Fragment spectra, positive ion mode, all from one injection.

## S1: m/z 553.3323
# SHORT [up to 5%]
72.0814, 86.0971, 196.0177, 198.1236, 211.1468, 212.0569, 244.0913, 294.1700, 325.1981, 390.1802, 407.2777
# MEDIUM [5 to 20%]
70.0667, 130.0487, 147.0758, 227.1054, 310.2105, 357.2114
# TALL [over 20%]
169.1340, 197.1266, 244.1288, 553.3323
Ion C26H45N6O7+, likely [M+H]+ of C26H44N6O7; structure open. Likely class: Polypeptides. Retention 8.2 min.
Peaks:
- 147.0758 C5H11N2O3+
- 169.1340 C9H17N2O+
- 197.1266 C8H15N5O+•
- 244.1288 C10H18N3O4+
- 553.3323 C26H45N6O7+ precursor

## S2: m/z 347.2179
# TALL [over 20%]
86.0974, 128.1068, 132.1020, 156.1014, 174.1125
The ion is C16H31N2O6+. Retention 8.2 min.
Peaks:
- 86.0974 C5H12N+
- 128.1068 C7H14NO+
- 132.1020 C6H14NO2+
- 156.1014 C8H14NO2+
- 174.1125 C8H16NO3+

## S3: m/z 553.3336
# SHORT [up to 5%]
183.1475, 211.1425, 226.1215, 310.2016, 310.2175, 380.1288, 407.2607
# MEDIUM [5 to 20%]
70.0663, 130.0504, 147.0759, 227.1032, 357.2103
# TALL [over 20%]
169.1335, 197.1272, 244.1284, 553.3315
Ion C26H45N6O7+, likely [M+H]+ of C26H44N6O7; structure open. Likely class: Polypeptides. Retention 8.2 min.
Peaks:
- 70.0663 C4H8N+
- 130.0504 C5H8NO3+
- 147.0759 C5H11N2O3+
- 169.1335 C9H17N2O+
- 197.1272 C8H15N5O+•
- 244.1284 C10H18N3O4+
- 310.2175 C21H28NO+
- 357.2103 C11H29N6O7+
- 553.3315 C26H45N6O7+ precursor

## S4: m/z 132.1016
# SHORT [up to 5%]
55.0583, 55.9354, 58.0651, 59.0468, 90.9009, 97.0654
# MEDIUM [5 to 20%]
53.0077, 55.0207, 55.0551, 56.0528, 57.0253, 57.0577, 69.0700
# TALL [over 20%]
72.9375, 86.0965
Ion C6H14NO2+, likely [M+H]+ of C6H13NO2; structure open. Likely class: Carboxylic acids and derivatives. Retention 8.2 min.
Ranked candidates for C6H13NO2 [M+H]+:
- Isoleucine, CCC(C)C(N)C(=O)O (31%)
- Leucine, CC(C)CC(N)C(=O)O (7%)
- something else (62%)
Peaks:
- 55.0551 C4H7+
- 69.0700 C5H9+
- 86.0965 C5H12N+

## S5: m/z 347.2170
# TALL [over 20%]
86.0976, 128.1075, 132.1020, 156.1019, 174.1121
The ion is C16H31N2O6+. Likely class: Carboxylic acids and derivatives. Retention 8.3 min.
Peaks:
- 86.0976 C5H12N+
- 128.1075 C7H14NO+
- 132.1020 C6H14NO2+
- 156.1019 C8H14NO2+
- 174.1121 C8H16NO3+

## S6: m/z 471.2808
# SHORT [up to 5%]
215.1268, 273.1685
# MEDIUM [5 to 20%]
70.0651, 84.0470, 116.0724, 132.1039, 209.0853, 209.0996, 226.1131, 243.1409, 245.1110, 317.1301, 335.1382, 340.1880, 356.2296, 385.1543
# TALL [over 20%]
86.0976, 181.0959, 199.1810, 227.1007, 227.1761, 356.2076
Ion C22H39N4O7+, likely [M+H]+ of C22H38N4O7; structure open. Retention 8.3 min.
Peaks:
- 70.0651 C4H8N+
- 86.0976 C5H12N+
- 199.1810 C11H23N2O+
- 227.1761 C12H23N2O2+
- 245.1110 C5H17N4O7+
- 340.1880 C16H26N3O5+
- 356.2076 C18H30NO6+

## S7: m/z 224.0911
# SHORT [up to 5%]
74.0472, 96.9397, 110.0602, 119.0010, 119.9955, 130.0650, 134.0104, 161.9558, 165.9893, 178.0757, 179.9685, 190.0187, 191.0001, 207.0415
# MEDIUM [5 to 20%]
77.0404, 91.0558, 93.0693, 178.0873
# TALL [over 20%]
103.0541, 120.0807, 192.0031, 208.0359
Ion C11H14NO4+, likely [M+H]+ of C11H13NO4; structure open. Likely class: Carboxylic acids and derivatives. Retention 8.3 min.
Ranked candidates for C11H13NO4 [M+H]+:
- 2-[(2-hydroxyacetyl)amino]-3-phenylpropanoic acid, O=C(CO)NC(Cc1ccccc1)C(=O)O (17%)
- something else (83%)
Peaks:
- 93.0693 C7H9+
- 103.0541 C8H7+
- 110.0602 C6H8NO+
- 120.0807 C8H10N+
- 178.0873 C10H12NO2+

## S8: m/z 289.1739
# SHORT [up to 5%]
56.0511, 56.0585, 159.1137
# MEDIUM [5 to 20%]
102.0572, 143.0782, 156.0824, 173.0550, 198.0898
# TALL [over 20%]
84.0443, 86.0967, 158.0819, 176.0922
Ion C13H25N2O5+, likely [M+H]+ of C13H24N2O5; structure open. Likely class: Carboxylic acids and derivatives. Retention 8.4 min.
Ranked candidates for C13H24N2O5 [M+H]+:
- CCOC(=O)C(CCC(=O)O)NC(=O)C(N)C(C)CC (in silico) (13%)
- something else (87%)
Peaks:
- 84.0443 C4H6NO+
- 86.0967 C5H12N+
- 158.0819 C7H12NO3+
- 173.0550 C6H9N2O4+
- 176.0922 C7H14NO4+

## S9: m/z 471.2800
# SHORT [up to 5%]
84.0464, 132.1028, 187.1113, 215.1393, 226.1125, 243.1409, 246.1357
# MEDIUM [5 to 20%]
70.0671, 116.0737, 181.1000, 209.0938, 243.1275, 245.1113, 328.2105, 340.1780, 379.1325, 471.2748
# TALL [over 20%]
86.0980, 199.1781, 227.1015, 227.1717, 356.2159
Ion C22H39N4O7+, likely [M+H]+ of C22H38N4O7; structure open. Retention 8.4 min.
Peaks:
- 209.0938 C10H13N2O3+
- 227.1015 C10H15N2O4+
- 245.1113 C5H17N4O7+
- 356.2159 C17H30N3O5+

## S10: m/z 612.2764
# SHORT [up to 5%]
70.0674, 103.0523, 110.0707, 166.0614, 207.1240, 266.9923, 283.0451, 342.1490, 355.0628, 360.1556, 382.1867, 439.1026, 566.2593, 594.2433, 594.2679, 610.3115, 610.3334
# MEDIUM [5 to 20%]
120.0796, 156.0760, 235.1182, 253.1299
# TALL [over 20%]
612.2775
Ion C29H38N7O8+, likely [M+H]+ of C29H37N7O8; structure open. Retention 8.4 min.
Peaks:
- 110.0707 C5H8N3+
- 156.0760 C6H10N3O2+
- 166.0614 C7H8N3O2+
- 355.0628 C11H11N6O8+
- 594.2433 C29H34N6O8+•
- 594.2679 C29H36N7O7+
- 612.2775 C29H38N7O8+ precursor

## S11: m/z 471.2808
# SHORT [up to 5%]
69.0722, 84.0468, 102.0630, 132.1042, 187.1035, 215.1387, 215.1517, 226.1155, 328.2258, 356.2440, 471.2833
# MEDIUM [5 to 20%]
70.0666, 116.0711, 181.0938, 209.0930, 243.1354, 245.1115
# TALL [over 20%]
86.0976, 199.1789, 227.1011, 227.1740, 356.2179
Ion C22H39N4O7+, likely [M+H]+ of C22H38N4O7; structure open. Retention 8.4 min.
Peaks:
- 86.0976 C5H12N+
- 116.0711 C5H10NO2+
- 181.0938 C4H13N4O4+
- 209.0930 C10H13N2O3+
- 243.1354 C11H19N2O4+
- 356.2179 C17H30N3O5+
- 471.2833 C22H39N4O7+ precursor

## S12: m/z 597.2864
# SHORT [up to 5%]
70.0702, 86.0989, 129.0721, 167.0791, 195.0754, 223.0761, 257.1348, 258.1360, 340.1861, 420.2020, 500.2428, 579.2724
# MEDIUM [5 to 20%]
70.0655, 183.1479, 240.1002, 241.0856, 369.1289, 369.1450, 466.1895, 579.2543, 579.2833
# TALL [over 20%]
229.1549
Ion C26H41N6O10+, likely [M+H]+ of C26H40N6O10; structure open. Retention 8.4 min.
Ranked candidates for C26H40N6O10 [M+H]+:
- CCC(C)C(NC(=O)C1CCCN1C(=O)C(CCC(N)=O)NC(=O)C(CCC(=O)O)NC(=O)C1CCC(=O)N1)C(=O)O (in silico) (11%)
- CC(C)CC(NC(=O)C1CCCN1C(=O)C(CCC(N)=O)NC(=O)C(CCC(=O)O)NC(=O)C1CCC(=O)N1)C(=O)O (in silico) (3%)
- something else (86%)
Peaks:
- 70.0655 C4H8N+
- 229.1549 C11H21N2O3+
- 241.0856 C15H13O3+
- 369.1289 C16H21N2O8+

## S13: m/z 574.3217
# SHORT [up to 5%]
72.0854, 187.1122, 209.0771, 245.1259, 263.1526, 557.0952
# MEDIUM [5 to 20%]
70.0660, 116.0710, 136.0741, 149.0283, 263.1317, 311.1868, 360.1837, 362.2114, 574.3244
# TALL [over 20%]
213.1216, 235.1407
Ion C29H44N5O7+, likely [M+H]+ of C29H43N5O7; structure open. Retention 8.4 min.
Peaks:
- 70.0660 C4H8N+
- 116.0710 C5H10NO2+
- 209.0771 C6H13N2O6+
- 213.1216 C8H15N5O2+•
- 235.1407 C8H19N4O4+
- 263.1317 C18H17NO+•
- 360.1837 C20H26NO5+
- 362.2114 C24H28NO2+
- 574.3244 C29H44N5O7+ precursor

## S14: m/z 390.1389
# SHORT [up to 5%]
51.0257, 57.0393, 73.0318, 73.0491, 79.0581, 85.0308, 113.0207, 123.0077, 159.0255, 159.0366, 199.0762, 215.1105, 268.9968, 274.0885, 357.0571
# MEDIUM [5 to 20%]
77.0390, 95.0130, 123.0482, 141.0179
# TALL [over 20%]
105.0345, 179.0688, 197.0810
Ion C16H24NO10+, likely [M+NH4]+ of C16H20O10; structure open. Likely class: Organooxygen compounds. Retention 8.5 min.
Ranked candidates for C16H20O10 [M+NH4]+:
- O=C(OCC(O)COC1OC(C(=O)O)C(O)C(O)C1O)c1ccccc1 (30%)
- O=C(OCC(CO)OC1OC(C(=O)O)C(O)C(O)C1O)c1ccccc1 (in silico) (9%)
- something else (61%)
Peaks:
- 77.0390 C6H5+
- 95.0130 C5H3O2+
- 105.0345 C7H5O+
- 141.0179 C6H5O4+
- 197.0810 C10H13O4+

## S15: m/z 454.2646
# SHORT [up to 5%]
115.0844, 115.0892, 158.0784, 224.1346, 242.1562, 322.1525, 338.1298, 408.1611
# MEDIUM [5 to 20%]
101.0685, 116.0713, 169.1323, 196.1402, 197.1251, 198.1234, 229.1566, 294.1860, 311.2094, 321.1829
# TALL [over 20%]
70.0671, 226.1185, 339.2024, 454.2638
Ion C21H36N5O6+, likely [M+H]+ of C21H35N5O6; structure open. Likely class: Polypeptides. Retention 8.5 min.
Ranked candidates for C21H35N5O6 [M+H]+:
- CCC(C)C(NC(=O)C(CCC(N)=O)NC(=O)C1CCCN1)C(=O)N1CCCC1C(=O)O (in silico) (6%)
- CC(C)CC(NC(=O)C(CCC(N)=O)NC(=O)C1CCCN1)C(=O)N1CCCC1C(=O)O (in silico) (6%)
- something else (88%)
Peaks:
- 116.0713 C5H10NO2+
- 196.1402 C5H18N5O3+
- 197.1251 C5H17N4O4+
- 198.1234 C9H16N3O2+
- 224.1346 C6H18N5O4+
- 226.1185 C10H16N3O3+
- 229.1566 C11H21N2O3+
- 311.2094 C15H27N4O3+
- 321.1829 C17H25N2O4+
- 339.2024 C16H27N4O4+
- 454.2638 C21H36N5O6+ precursor

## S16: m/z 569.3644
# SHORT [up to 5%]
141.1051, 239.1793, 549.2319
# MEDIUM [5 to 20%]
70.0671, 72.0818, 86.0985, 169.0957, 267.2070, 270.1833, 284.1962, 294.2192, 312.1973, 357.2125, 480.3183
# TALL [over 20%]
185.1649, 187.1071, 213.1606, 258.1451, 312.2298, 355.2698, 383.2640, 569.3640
Ion C27H49N6O7+, likely [M+H]+ of C27H48N6O7; structure open. Likely class: Polypeptides. Retention 8.7 min.
Peaks:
- 72.0818 C4H10N+
- 185.1649 C10H21N2O+
- 187.1071 C8H15N2O3+
- 213.1606 C11H21N2O2+
- 258.1451 C11H20N3O4+
- 267.2070 C15H27N2O2+
- 284.1962 C14H26N3O3+
- 294.2192 C16H28N3O2+
- 312.1973 C20H26NO2+
- 312.2298 C16H30N3O3+
- 355.2698 C18H35N4O3+
- 357.2125 C16H29N4O5+
- 480.3183 C24H42N5O5+
- 569.3640 C27H49N6O7+ precursor

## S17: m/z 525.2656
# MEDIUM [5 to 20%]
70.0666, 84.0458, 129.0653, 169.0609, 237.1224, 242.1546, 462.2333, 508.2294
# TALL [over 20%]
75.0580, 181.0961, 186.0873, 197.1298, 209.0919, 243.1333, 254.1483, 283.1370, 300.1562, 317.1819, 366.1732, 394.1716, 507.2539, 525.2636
Ion C23H37N6O8+, likely [M+H]+ of C23H36N6O8; structure open. Likely class: Polypeptides. Retention 8.7 min.
Peaks:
- 129.0653 C5H9N2O2+
- 169.0609 C7H9N2O3+
- 186.0873 C7H12N3O3+
- 197.1298 C10H17N2O2+
- 209.0919 C10H13N2O3+
- 242.1546 C16H20NO+
- 243.1333 C11H19N2O4+
- 300.1562 C13H22N3O5+
- 317.1819 C13H25N4O5+
- 394.1716 C17H24N5O6+
- 462.2333 C22H32N5O6+
- 507.2539 C23H35N6O7+
- 525.2636 C23H37N6O8+ precursor

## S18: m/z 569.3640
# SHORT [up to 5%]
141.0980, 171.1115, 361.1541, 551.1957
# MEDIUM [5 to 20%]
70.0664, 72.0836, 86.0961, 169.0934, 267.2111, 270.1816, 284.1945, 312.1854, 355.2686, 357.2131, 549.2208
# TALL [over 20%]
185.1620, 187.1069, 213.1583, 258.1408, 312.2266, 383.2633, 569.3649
Ion C27H49N6O7+, likely [M+H]+ of C27H48N6O7; structure open. Retention 8.7 min.
Peaks:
- 70.0664 C4H8N+
- 86.0961 C5H12N+
- 258.1408 C6H20N5O6+
- 267.2111 C20H27+
- 270.1816 C13H24N3O3+
- 284.1945 C9H26N5O5+
- 357.2131 C16H29N4O5+
- 569.3649 C27H49N6O7+ precursor

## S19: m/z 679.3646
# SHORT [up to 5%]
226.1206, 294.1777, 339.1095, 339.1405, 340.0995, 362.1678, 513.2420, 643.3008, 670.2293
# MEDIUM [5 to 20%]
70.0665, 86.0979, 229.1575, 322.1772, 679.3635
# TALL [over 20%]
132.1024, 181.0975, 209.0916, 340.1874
The ion is C32H51N6O10+. Likely class: Polypeptides. Retention 9.0 min.
Peaks:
- 132.1024 C6H14NO2+
- 181.0975 C9H13N2O2+
- 209.0916 C10H13N2O3+
- 322.1772 C16H24N3O4+
- 340.1874 C16H26N3O5+
- 679.3635 C32H51N6O10+ precursor

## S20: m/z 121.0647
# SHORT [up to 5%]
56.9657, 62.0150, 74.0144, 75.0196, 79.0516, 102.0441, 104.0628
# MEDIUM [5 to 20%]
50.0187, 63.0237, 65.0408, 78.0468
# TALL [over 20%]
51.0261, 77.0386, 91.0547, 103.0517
The ion is C8H9O+. Retention 9.1 min.
Peaks:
- 63.0237 C5H3+
- 77.0386 C6H5+
- 91.0547 C7H7+

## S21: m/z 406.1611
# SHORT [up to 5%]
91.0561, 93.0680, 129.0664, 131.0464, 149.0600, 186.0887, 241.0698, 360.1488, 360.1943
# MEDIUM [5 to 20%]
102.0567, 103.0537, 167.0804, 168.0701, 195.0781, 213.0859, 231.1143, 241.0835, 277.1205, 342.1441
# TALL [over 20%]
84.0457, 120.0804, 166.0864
The ion is C19H24N3O7+. Likely class: Carboxylic acids and derivatives. Retention 9.1 min.
Peaks:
- 103.0537 C8H7+
- 120.0804 C8H10N+
- 129.0664 C5H9N2O2+
- 131.0464 C4H7N2O3+
- 166.0864 C9H12NO2+
- 195.0781 C9H11N2O3+
- 213.0859 C9H13N2O4+
- 231.1143 C13H15N2O2+
- 241.0835 C10H13N2O5+
- 342.1441 C18H20N3O4+

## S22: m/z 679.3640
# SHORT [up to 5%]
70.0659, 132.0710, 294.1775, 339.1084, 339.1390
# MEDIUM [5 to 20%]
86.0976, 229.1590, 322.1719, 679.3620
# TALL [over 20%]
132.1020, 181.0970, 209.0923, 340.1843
The ion is C32H51N6O10+. Likely class: Polypeptides. Retention 9.1 min.
Peaks:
- 70.0659 C4H8N+
- 86.0976 C5H12N+
- 132.1020 C6H14NO2+
- 181.0970 C9H13N2O2+
- 209.0923 C10H13N2O3+
- 229.1590 C16H21O+
- 322.1719 C11H24N5O6+
- 340.1843 C11H26N5O7+
- 679.3620 C32H51N6O10+ precursor

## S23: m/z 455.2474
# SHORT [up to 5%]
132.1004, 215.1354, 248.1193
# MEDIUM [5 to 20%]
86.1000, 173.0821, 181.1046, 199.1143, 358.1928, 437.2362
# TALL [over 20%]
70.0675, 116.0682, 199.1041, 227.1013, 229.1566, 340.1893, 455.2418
Ion C21H35N4O7+, likely [M+H]+ of C21H34N4O7; structure open. Likely class: Polypeptides. Retention 9.2 min.
Ranked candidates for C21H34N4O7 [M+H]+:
- CCC(C)C(NC(=O)C(CCC(=O)O)NC(=O)C1CCCN1)C(=O)N1CCCC1C(=O)O (in silico) (7%)
- CC(C)CC(NC(=O)C(CCC(=O)O)NC(=O)C1CCCN1)C(=O)N1CCCC1C(=O)O (in silico) (4%)
- something else (89%)
Peaks:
- 199.1041 C4H15N4O5+
- 227.1013 C10H15N2O4+
- 229.1566 C11H21N2O3+

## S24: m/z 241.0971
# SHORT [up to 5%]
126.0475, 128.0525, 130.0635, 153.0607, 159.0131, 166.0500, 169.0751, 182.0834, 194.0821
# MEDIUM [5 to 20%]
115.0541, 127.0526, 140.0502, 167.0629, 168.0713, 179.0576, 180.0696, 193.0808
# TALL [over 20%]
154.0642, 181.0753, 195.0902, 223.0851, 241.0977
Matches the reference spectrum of 3-(9H-pyrido(3,4-b)indol-1-yl)propanoic acid. Formula C14H12N2O2, ion [M+H]+, structure O=C(O)CCc1nccc2c1[nH]c1ccccc12. Compound class: Harmala alkaloids. Retention 9.2 min.
Peaks:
- 115.0541 C9H7+
- 140.0502 C10H6N+
- 154.0642 C11H8N+
- 181.0753 C12H9N2+ (piece *Cc1nccc2c1[nH]c1ccccc12)
- 241.0977 C14H13N2O2+ precursor

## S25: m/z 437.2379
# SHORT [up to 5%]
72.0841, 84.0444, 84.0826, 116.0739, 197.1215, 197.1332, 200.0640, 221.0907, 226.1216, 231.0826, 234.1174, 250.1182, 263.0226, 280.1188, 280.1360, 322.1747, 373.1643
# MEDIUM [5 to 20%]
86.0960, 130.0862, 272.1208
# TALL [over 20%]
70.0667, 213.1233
Ion C21H33N4O6+, likely [M+H]+ of C21H32N4O6; structure open. Likely class: Polypeptides. Retention 9.3 min.
Ranked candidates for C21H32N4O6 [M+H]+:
- CCC(C)C(NC(=O)C1CCC(=O)N1)C(=O)N1CCCC1C(=O)N1CCCC1C(=O)O (in silico) (7%)
- CC(C)CC(NC(=O)C1CCC(=O)N1)C(=O)N1CCCC1C(=O)N1CCCC1C(=O)O (in silico) (4%)
- something else (89%)
Peaks:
- 86.0960 C5H12N+
- 130.0862 C6H12NO2+
- 197.1332 C15H17+
- 213.1233 C10H17N2O3+

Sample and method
Source given for the study: vinegar
MS platform: Agilent 5977B,  TripleTOF5600
Run details: material: commercial vinegar
Title: Comprehensive Metabolomic Comparison of Five Cereal Vinegars Using Non-Targeted and Chemical Isotope Labeling LC-MS Analysis
